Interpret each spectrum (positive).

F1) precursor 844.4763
• 70.065: 5.5 "C4H8N+"
• 84.044: 5.9 "C4H6NO+"
• 84.081: 6.9 "C5H10N+"
• 86.096: 58.9 "C5H12N+"
• 102.055: 5.9 "C4H8NO2+"
• 130.086: 4.7 "C6H12NO2+"
• 147.112: 21.4 "C6H15N2O2+"
• 183.113: 4.1 "C9H15N2O2+"
• 200.140: 6.9
• 201.123: 100.0 "C9H17N2O3+"
• 226.082: 20.6 "C9H12N3O4+"
• 229.119: 23.1
• 244.092: 15.3 "C9H14N3O5+"
• 269.185: 4.4 "C14H25N2O3+"
• 357.177: 4.3
• 472.208: 4.6
Interpretation: Likely formula C37H65N9O13 ([M+H]+, ion C37H66N9O13+). RT 3.0 min.

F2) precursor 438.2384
• 70.065: 7.2
• 72.081: 36.4 "C4H10N+"
• 86.096: 13.5
• 120.080: 5.6
• 147.044: 93.2 "C9H7O2+"
• 203.118: 9.3 "C12H15N2O+"
• 204.102: 100.0 "C12H14NO2+"
• 218.117: 7.1
• 221.129: 11.6 "C12H17N2O2+"
• 225.121: 18.0
• 274.190: 7.6
• 275.175: 19.4 "C16H23N2O2+"
• 292.202: 59.2 "C16H26N3O2+"
• 324.189: 44.3
• 325.193: 10.7
• 349.125: 12.2
• 420.196: 6.1
• 438.232: 36.0
Interpretation: [M+H]+ of C25H31N3O4. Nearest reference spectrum Dicoumaroyl Spermidine, O=C(C=Cc1ccc(O)cc1)NCCCCNCCCNC(=O)C=Cc1ccc(O)cc1; the fit is partial, so an isomer is as likely. RT 3.0 min.

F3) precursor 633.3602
• 70.065: 100.0 "C4H8N+"
• 72.081: 17.9 "C4H10N+"
• 136.076: 14.9 "C8H10NO+"
• 169.133: 95.3 "C9H17N2O+"
• 171.149: 4.5 "C9H19N2O+"
• 193.097: 14.9 "C10H13N2O2+"
• 197.128: 70.3 "C10H17N2O2+"
• 217.155: 12.0 "C10H21N2O3+"
• 221.092: 5.7 "C11H13N2O3+"
• 296.196: 17.1 "C15H26N3O3+"
• 318.144: 15.3 "C16H20N3O4+"
• 389.218: 4.5
• 413.276: 18.5 "C20H37N4O5+"
• 417.213: 7.5 "C21H29N4O5+"
• 516.281: 4.1 "C26H38N5O6+"
Interpretation: Likely formula C31H48N6O8 ([M+H]+, ion C31H49N6O8+). Likely class: Polypeptides. RT 3.1 min.
Chance of each structure for C31H48N6O8 [M+H]+: CC(C)C(NC(=O)C(NC(=O)C(NC(=O)C1CCCN1C(=O)C(Cc1ccc(O)cc1)NC(=O)CN)C(C)C)C(C)C)C(=O)O (in silico) 0.22; not listed 0.78

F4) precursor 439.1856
• 70.065: 10.0 "C4H8N+"
• 72.081: 78.5 "C4H10N+"
• 84.081: 9.3 "C5H10N+"
• 86.096: 9.5 "C5H12N+"
• 109.065: 6.9 "C7H9O+"
• 137.060: 83.9 "C8H9O2+"
• 201.054: 80.6 "C12H9O3+"
• 244.060: 17.9 "C13H10NO4+"
• 256.060: 37.5 "C14H10NO4+"
• 265.085: 10.5 "C17H13O3+"
• 291.064: 15.8 "C18H11O4+"
• 298.106: 13.4 "C17H16NO4+"
• 323.091: 64.3 "C19H15O5+"
• 324.095: 7.9
• 380.113: 7.1 "C21H18NO6+ loss of C3H9N"
• 422.160: 100.0 "C24H24NO6+ loss of NH3"
• 423.161: 12.7
• 439.186: 89.5 "C24H27N2O6+ precursor"
Interpretation: Tentative composition C24H27N2O6+. RT 3.2 min.

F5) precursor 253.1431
• 81.070: 44.8 "C6H9+"
• 93.070: 34.9 "C7H9+"
• 95.085: 25.1 "C7H11+"
• 97.065: 22.2 "C6H9O+"
• 107.085: 33.4 "C8H11+"
• 109.065: 32.2 "C7H9O+"
• 121.065: 78.0 "C8H9O+"
• 139.075: 33.6 "C8H11O2+"
• 147.117: 34.4 "C11H15+"
• 161.132: 24.5 "C12H17+ loss of C2H4O4"
• 171.117: 25.6 "C13H15+ loss of CH6O4"
• 175.112: 21.1 "C12H15O+ loss of C2H6O3"
• 189.127: 36.1 "C13H17O+ loss of CH2O2 + H2O"
• 193.122: 33.7 "C12H17O2+ loss of C2H4O2"
• 199.111: 42.1 "C14H15O+ loss of 3 H2O"
• 217.122: 100.0 "C14H17O2+ loss of 2 H2O"
• 235.133: 47.5 "C14H19O3+ loss of H2O"
• 253.141: 46.7 "C14H21O4+ precursor"
Interpretation: The ion is C14H21O4+. RT 3.2 min.

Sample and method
Species: Homo sapiens
Mass spectrometer: Q Exactive
Preparation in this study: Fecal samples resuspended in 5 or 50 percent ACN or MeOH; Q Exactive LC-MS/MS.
This injection: material: feces; extract: 50% acetonitrile
Dataset: Fecal characterization test dataset
Keywords: feces
